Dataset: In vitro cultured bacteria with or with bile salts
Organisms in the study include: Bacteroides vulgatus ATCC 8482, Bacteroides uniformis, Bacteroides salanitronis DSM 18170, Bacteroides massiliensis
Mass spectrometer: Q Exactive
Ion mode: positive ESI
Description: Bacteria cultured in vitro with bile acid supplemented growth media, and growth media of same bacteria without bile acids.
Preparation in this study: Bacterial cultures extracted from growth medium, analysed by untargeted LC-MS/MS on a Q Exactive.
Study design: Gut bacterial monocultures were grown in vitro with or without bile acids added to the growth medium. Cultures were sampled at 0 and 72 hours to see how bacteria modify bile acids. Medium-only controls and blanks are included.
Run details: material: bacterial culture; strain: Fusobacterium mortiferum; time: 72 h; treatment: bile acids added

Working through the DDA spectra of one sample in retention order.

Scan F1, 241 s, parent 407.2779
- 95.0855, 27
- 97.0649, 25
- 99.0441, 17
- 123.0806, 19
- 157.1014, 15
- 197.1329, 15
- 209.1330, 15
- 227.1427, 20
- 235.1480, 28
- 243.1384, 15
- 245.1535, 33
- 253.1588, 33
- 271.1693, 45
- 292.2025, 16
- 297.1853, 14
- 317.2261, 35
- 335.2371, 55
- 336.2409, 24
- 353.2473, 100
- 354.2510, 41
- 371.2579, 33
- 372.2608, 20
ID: Ion formula C24H39O5+; adduct and structure open. Class: Steroids and steroid derivatives.
Fragment ions: 95.0855 C7H11+ | 97.0649 C6H9O+ | 99.0441 C5H7O2+ | 123.0806 C8H11O+ | 157.1014 C12H13+ | 197.1329 C15H17+ | 209.1330 C16H17+ | 245.1535 C16H21O2+ | 292.2025 C18H28O3+• | 317.2261 C24H29+ loss of H10O5 | 335.2371 C24H31O+ loss of H8O4 | 353.2473 C24H33O2+ loss of 3 H2O | 371.2579 C24H35O3+ loss of 2 H2O
Structure candidates for C24H38O5 [M+H]+, most likely first: 7-Ketodeoxycholic acid, CC(CCC(=O)O)C1CCC2C3C(=O)CC4CC(O)CCC4(C)C3CC(O)C12C: 0.22 | 3-alpha-7-beta-12-keto, CC(CCC(=O)O)C1CCC2C3C(O)CC4CC(O)CCC4(C)C3CC(=O)C12C: 0.04 | 3alpha,12beta-Dihydroxy-11-oxo-5beta-cholan-24-oic Acid, CC(CCC(=O)O)C1CCC2C3CCC4CC(O)CCC4(C)C3C(=O)C(O)C12C: 0.03 | other: 0.71

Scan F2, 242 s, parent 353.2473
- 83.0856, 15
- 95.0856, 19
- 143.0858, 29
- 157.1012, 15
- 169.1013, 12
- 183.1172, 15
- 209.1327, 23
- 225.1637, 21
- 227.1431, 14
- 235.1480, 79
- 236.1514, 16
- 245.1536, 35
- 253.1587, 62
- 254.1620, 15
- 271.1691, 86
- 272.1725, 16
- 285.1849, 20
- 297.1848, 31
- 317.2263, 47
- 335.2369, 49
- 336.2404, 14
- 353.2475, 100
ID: Ion formula C24H33O2+; adduct and structure open. Class: Steroids and steroid derivatives.
Fragment ions: 83.0856 C6H11+ | 95.0856 C7H11+ | 143.0858 C11H11+ | 157.1012 C12H13+ | 169.1013 C13H13+ | 183.1172 C14H15+ | 209.1327 C16H17+ | 225.1637 C17H21+ | 227.1431 C16H19O+ | 235.1480 C18H19+ | 245.1536 C16H21O2+ | 253.1587 C18H21O+ | 271.1691 C18H23O2+ loss of C6H10 | 285.1849 C19H25O2+ loss of C5H8 | 297.1848 C20H25O2+ loss of C4H8 | 317.2263 C24H29+ loss of 2 H2O | 335.2369 C24H31O+ loss of H2O | 353.2475 C24H33O2+ (precursor)

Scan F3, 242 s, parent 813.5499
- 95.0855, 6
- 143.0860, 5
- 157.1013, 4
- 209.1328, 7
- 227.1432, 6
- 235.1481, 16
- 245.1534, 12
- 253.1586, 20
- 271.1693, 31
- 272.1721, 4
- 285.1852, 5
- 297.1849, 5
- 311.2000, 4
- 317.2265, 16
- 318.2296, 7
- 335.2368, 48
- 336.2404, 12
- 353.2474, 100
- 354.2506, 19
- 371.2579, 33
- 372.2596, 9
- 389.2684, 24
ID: Ion formula C48H77O10+; adduct and structure open. Class: Steroids and steroid derivatives.
Fragment ions: 95.0855 C7H11+ | 143.0860 C11H11+ | 157.1013 C12H13+ | 209.1328 C16H17+ | 227.1432 C16H19O+ | 235.1481 C18H19+ | 245.1534 C16H21O2+ | 253.1586 C18H21O+ | 271.1693 C18H23O2+ | 285.1852 C19H25O2+ | 297.1849 C20H25O2+ | 317.2265 C24H29+ | 335.2368 C24H31O+ | 353.2474 C24H33O2+ | 371.2579 C24H35O3+ | 389.2684 C24H37O4+
Structure candidates for C24H38O5 [2M+H]+, most likely first: 3-alpha-7-beta-12-keto, CC(CCC(=O)O)C1CCC2C3C(O)CC4CC(O)CCC4(C)C3CC(=O)C12C: 0.30 | other: 0.70

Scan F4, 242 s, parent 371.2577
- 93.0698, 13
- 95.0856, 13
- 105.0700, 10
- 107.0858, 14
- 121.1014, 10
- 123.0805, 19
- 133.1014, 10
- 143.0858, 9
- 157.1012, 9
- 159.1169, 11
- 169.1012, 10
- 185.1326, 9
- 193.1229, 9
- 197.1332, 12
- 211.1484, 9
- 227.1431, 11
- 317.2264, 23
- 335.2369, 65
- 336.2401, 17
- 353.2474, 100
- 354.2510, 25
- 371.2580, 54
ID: Level 3: related to the [M+H-H2O]+ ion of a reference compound, CC(CCC(=O)O)C1CCC2C3CC(=O)C4CC(O)CCC4(C)C3CCC12C, with -H2 (-2.0157 Da). 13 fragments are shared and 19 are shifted. That gives C24H35O3+. The formula is firmer than the structure. May be an in-source fragment of F1.
Fragment ions: 93.0698 C7H9+ | 95.0856 C7H11+ | 105.0700 C8H9+ | 107.0858 C8H11+ | 121.1014 C9H13+ | 133.1014 C10H13+ | 143.0858 C11H11+ | 157.1012 C12H13+ | 159.1169 C12H15+ | 169.1012 C13H13+ | 185.1326 C14H17+ | 197.1332 C15H17+ | 211.1484 C16H19+ | 227.1431 C16H19O+ | 317.2264 C24H29+ loss of 3 H2O | 335.2369 C24H31O+ loss of 2 H2O | 353.2474 C24H33O2+ loss of H2O | 371.2580 C24H35O3+ (precursor)

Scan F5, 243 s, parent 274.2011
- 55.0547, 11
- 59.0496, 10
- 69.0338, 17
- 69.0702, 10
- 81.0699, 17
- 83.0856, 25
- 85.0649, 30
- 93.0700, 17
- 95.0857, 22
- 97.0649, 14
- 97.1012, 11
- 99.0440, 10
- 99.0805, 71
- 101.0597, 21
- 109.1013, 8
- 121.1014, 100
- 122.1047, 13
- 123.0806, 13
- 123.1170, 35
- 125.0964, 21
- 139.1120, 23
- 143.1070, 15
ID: Ion formula C14H28NO4+; adduct and structure open.
Fragment ions: 55.0547 C4H7+ | 59.0496 C3H7O+ | 69.0338 C4H5O+ | 69.0702 C5H9+ | 81.0699 C6H9+ | 83.0856 C6H11+ | 85.0649 C5H9O+ | 93.0700 C7H9+ | 95.0857 C7H11+ | 97.0649 C6H9O+ | 97.1012 C7H13+ | 99.0440 C5H7O2+ | 99.0805 C6H11O+ | 101.0597 C5H9O2+ | 109.1013 C8H13+ | 121.1014 C9H13+ | 123.0806 C8H11O+ | 123.1170 C9H15+ | 125.0964 C8H13O+ | 139.1120 C9H15O+ | 143.1070 C8H15O2+

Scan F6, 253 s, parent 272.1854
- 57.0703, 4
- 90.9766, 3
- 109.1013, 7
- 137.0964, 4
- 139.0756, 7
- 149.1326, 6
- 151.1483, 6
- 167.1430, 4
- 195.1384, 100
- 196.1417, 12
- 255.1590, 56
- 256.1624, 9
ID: Ion formula C14H26NO4+; adduct and structure open.
Fragment ions: 57.0703 C4H9+ | 109.1013 C8H13+ | 139.0756 C8H11O2+ | 149.1326 C11H17+ | 151.1483 C11H19+ | 195.1384 C12H19O2+ loss of C2H7NO2 | 255.1590 C14H23O4+ loss of NH3

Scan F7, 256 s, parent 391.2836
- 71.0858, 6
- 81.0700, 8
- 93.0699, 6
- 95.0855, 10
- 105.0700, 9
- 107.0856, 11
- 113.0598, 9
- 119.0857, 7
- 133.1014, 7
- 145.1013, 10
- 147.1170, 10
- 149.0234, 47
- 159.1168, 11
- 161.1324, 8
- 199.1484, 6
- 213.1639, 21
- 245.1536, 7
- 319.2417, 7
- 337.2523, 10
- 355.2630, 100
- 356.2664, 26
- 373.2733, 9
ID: Ion formula C24H39O4+; adduct and structure open. Class: Steroids and steroid derivatives.
Fragment ions: 71.0858 C5H11+ | 81.0700 C6H9+ | 93.0699 C7H9+ | 95.0855 C7H11+ | 105.0700 C8H9+ | 107.0856 C8H11+ | 113.0598 C6H9O2+ | 119.0857 C9H11+ | 133.1014 C10H13+ | 145.1013 C11H13+ | 147.1170 C11H15+ | 149.0234 C8H5O3+ | 159.1168 C12H15+ | 161.1324 C12H17+ | 199.1484 C15H19+ | 213.1639 C16H21+ | 245.1536 C16H21O2+ | 319.2417 C24H31+ loss of H8O4 | 337.2523 C24H33O+ loss of 3 H2O | 355.2630 C24H35O2+ loss of 2 H2O | 373.2733 C24H37O3+ loss of H2O

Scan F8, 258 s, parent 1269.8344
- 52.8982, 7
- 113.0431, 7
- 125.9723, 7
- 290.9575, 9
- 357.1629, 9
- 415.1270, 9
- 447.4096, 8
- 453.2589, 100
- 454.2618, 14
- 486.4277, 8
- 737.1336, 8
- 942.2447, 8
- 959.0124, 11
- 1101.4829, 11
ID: Unassigned.

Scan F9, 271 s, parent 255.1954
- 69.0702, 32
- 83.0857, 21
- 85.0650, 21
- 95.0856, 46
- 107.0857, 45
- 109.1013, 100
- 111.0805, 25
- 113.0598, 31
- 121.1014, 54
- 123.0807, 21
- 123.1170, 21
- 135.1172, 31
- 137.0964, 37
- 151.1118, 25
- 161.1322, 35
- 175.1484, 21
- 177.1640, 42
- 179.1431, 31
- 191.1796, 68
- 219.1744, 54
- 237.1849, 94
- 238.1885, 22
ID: Ion formula C15H27O3+; adduct and structure open.
Fragment ions: 69.0702 C5H9+ | 83.0857 C6H11+ | 85.0650 C5H9O+ | 95.0856 C7H11+ | 107.0857 C8H11+ | 109.1013 C8H13+ | 111.0805 C7H11O+ | 113.0598 C6H9O2+ | 121.1014 C9H13+ | 123.0807 C8H11O+ | 123.1170 C9H15+ | 135.1172 C10H15+ | 137.0964 C9H13O+ | 151.1118 C10H15O+ | 161.1322 C12H17+ loss of C3H10O3 | 175.1484 C13H19+ loss of C2H8O3 | 177.1640 C13H21+ loss of C2H6O3 | 179.1431 C12H19O+ loss of C3H8O2 | 191.1796 C14H23+ loss of CH2O2 + H2O | 219.1744 C15H23O+ loss of 2 H2O | 237.1849 C15H25O2+ loss of H2O

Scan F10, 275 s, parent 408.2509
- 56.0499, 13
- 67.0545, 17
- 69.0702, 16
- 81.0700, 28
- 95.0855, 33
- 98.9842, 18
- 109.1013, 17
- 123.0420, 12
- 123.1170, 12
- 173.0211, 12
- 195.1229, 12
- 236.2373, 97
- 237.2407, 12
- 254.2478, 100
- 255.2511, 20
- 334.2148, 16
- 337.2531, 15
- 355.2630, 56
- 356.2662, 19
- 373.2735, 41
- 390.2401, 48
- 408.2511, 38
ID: Ion formula C19H39NO6P+; adduct and structure open.
Fragment ions: 56.0499 C3H6N+ | 67.0545 C5H7+ | 69.0702 C5H9+ | 81.0700 C6H9+ | 95.0855 C7H11+ | 98.9842 H4O4P+ | 109.1013 C8H13+ | 123.1170 C9H15+ | 173.0211 C3H10O6P+ | 236.2373 C16H30N+ | 254.2478 C16H32NO+ | 334.2148 C16H33NO4P+ loss of C3H6O2 | 390.2401 C19H37NO5P+ loss of H2O | 408.2511 C19H39NO6P+ (precursor)

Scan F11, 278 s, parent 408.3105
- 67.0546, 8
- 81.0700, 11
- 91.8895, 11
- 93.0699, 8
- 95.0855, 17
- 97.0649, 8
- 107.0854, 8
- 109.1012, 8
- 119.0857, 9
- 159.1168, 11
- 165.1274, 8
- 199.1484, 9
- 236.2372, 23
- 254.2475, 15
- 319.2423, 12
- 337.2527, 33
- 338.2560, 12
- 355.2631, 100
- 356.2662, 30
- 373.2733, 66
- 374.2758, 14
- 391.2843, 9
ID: Ion formula C24H42NO4+; adduct and structure open. Class: Steroids and steroid derivatives.
Fragment ions: 67.0546 C5H7+ | 81.0700 C6H9+ | 93.0699 C7H9+ | 95.0855 C7H11+ | 97.0649 C6H9O+ | 107.0854 C8H11+ | 109.1012 C8H13+ | 119.0857 C9H11+ | 159.1168 C12H15+ | 165.1274 C11H17O+ | 199.1484 C15H19+ | 236.2372 C16H30N+ | 254.2475 C16H32NO+ | 319.2423 C24H31+ loss of H11NO4 | 337.2527 C24H33O+ loss of H9NO3 | 355.2631 C24H35O2+ loss of 2 H2O + NH3 | 373.2733 C24H37O3+ loss of H2O + NH3 | 391.2843 C24H39O4+ loss of NH3

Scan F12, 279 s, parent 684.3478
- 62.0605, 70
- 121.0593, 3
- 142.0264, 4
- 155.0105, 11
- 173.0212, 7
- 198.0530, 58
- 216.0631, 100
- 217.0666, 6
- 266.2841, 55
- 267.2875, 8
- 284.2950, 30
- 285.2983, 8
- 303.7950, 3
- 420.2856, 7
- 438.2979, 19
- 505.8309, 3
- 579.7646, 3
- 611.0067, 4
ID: Unknown.

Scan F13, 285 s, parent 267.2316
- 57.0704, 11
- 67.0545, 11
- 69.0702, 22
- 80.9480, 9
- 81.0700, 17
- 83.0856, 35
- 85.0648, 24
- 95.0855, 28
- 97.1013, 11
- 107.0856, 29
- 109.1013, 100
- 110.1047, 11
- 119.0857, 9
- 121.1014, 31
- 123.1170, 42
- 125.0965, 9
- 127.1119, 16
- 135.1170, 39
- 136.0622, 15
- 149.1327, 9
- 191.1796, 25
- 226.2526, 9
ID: Ion formula C17H31O2+; adduct and structure open.
Fragment ions: 57.0704 C4H9+ | 67.0545 C5H7+ | 69.0702 C5H9+ | 81.0700 C6H9+ | 83.0856 C6H11+ | 85.0648 C5H9O+ | 95.0855 C7H11+ | 97.1013 C7H13+ | 107.0856 C8H11+ | 109.1013 C8H13+ | 119.0857 C9H11+ | 121.1014 C9H13+ | 123.1170 C9H15+ | 125.0965 C8H13O+ | 127.1119 C8H15O+ | 135.1170 C10H15+ | 149.1327 C11H17+ | 191.1796 C14H23+ loss of C3H8O2

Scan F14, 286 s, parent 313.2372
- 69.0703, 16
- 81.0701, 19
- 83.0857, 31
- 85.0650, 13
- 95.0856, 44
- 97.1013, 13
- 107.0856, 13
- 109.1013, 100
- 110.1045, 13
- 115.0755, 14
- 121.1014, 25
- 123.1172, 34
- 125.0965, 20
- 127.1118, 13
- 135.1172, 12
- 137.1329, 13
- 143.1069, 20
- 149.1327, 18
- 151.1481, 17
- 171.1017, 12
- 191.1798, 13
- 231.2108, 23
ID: Ion formula C18H33O4+; adduct and structure open.
Fragment ions: 69.0703 C5H9+ | 81.0701 C6H9+ | 83.0857 C6H11+ | 85.0650 C5H9O+ | 95.0856 C7H11+ | 97.1013 C7H13+ | 107.0856 C8H11+ | 109.1013 C8H13+ | 115.0755 C6H11O2+ | 121.1014 C9H13+ | 123.1172 C9H15+ | 125.0965 C8H13O+ | 127.1118 C8H15O+ | 135.1172 C10H15+ | 137.1329 C10H17+ | 143.1069 C8H15O2+ | 149.1327 C11H17+ | 151.1481 C11H19+ | 171.1017 C9H15O3+ | 191.1798 C14H23+ | 231.2108 C17H27+ loss of CH6O4

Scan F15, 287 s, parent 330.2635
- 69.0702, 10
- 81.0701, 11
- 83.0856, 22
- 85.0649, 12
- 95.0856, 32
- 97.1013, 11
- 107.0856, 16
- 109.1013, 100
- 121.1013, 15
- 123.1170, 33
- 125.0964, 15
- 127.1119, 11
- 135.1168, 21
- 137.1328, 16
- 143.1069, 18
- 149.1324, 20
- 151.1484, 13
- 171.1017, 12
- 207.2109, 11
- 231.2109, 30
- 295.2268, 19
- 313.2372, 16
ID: Ion formula C18H36NO4+; adduct and structure open.
Fragment ions: 69.0702 C5H9+ | 81.0701 C6H9+ | 83.0856 C6H11+ | 85.0649 C5H9O+ | 95.0856 C7H11+ | 97.1013 C7H13+ | 107.0856 C8H11+ | 109.1013 C8H13+ | 121.1013 C9H13+ | 123.1170 C9H15+ | 125.0964 C8H13O+ | 127.1119 C8H15O+ | 135.1168 C10H15+ | 137.1328 C10H17+ | 143.1069 C8H15O2+ | 149.1324 C11H17+ | 151.1484 C11H19+ | 171.1017 C9H15O3+ | 207.2109 C15H27+ | 231.2109 C17H27+ loss of CH9NO4 | 295.2268 C18H31O3+ loss of H2O + NH3 | 313.2372 C18H33O4+ loss of NH3

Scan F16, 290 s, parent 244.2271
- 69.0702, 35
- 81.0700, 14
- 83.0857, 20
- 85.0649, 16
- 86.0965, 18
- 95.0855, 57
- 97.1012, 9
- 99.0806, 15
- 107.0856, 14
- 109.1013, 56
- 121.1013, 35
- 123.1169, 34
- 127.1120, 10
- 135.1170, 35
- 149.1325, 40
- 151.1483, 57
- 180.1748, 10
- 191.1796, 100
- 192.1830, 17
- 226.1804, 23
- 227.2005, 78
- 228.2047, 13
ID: Ion formula C14H30NO2+; adduct and structure open.
Fragment ions: 69.0702 C5H9+ | 81.0700 C6H9+ | 83.0857 C6H11+ | 85.0649 C5H9O+ | 95.0855 C7H11+ | 97.1012 C7H13+ | 99.0806 C6H11O+ | 107.0856 C8H11+ | 109.1013 C8H13+ | 121.1013 C9H13+ | 123.1169 C9H15+ | 127.1120 C8H15O+ | 149.1325 C11H17+ loss of C3H13NO2 | 151.1483 C11H19+ loss of C3H11NO2 | 180.1748 C12H22N+ loss of C2H8O2 | 191.1796 C14H23+ loss of 2 H2O + NH3 | 227.2005 C14H27O2+ loss of NH3

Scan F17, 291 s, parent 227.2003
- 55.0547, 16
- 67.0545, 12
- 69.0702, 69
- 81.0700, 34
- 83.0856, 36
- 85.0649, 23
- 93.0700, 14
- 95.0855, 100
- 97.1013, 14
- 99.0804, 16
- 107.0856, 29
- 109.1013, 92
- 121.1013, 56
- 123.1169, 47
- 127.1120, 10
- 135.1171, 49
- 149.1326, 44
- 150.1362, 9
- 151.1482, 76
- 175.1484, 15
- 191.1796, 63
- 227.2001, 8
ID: Ion formula C14H27O2+; adduct and structure open.
Fragment ions: 55.0547 C4H7+ | 67.0545 C5H7+ | 69.0702 C5H9+ | 81.0700 C6H9+ | 83.0856 C6H11+ | 85.0649 C5H9O+ | 93.0700 C7H9+ | 95.0855 C7H11+ | 97.1013 C7H13+ | 99.0804 C6H11O+ | 107.0856 C8H11+ | 109.1013 C8H13+ | 121.1013 C9H13+ | 123.1169 C9H15+ | 127.1120 C8H15O+ | 149.1326 C11H17+ loss of C3H10O2 | 151.1482 C11H19+ loss of C3H8O2 | 175.1484 C13H19+ loss of CH8O2 | 191.1796 C14H23+ loss of 2 H2O | 227.2001 C14H27O2+ (precursor)

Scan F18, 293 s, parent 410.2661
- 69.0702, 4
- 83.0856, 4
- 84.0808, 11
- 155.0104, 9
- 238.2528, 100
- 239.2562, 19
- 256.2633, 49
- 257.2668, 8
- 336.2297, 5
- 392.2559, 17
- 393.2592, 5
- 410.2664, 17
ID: [M+H]+ of LPE O-14:1, C19H40NO6P.
Fragment ions: 84.0808 C5H10N+ | 155.0104 C3H8O5P+ | 238.2528 C16H32N+ | 256.2633 C16H34NO+ | 336.2297 C16H35NO4P+ loss of C3H6O2 | 392.2559 C19H39NO5P+ loss of H2O | 410.2664 C19H41NO6P+ (precursor)

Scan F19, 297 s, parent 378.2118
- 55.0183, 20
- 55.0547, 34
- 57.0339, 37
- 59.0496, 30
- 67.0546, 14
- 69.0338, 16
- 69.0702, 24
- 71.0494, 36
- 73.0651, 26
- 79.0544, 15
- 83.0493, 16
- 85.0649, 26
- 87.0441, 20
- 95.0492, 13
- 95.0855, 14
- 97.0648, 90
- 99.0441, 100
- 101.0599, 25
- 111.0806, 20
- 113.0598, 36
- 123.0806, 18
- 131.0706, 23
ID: Ion formula C17H32NO8+; adduct and structure open.
Fragment ions: 55.0183 C3H3O+ | 55.0547 C4H7+ | 57.0339 C3H5O+ | 59.0496 C3H7O+ | 67.0546 C5H7+ | 69.0338 C4H5O+ | 69.0702 C5H9+ | 71.0494 C4H7O+ | 73.0651 C4H9O+ | 79.0544 C6H7+ | 83.0493 C5H7O+ | 85.0649 C5H9O+ | 87.0441 C4H7O2+ | 95.0492 C6H7O+ | 95.0855 C7H11+ | 97.0648 C6H9O+ | 99.0441 C5H7O2+ | 101.0599 C5H9O2+ | 111.0806 C7H11O+ | 113.0598 C6H9O2+ | 123.0806 C8H11O+ | 131.0706 C6H11O3+
Structure candidates for C17H28O8 [M+NH4]+, most likely first: C(OCC(COCC1CO1)(COCC1CO1)COCC1CO1)C1CO1: 0.23 | other: 0.77

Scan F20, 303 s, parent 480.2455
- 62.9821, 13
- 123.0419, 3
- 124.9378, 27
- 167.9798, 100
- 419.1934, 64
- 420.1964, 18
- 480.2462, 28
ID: Unassigned.
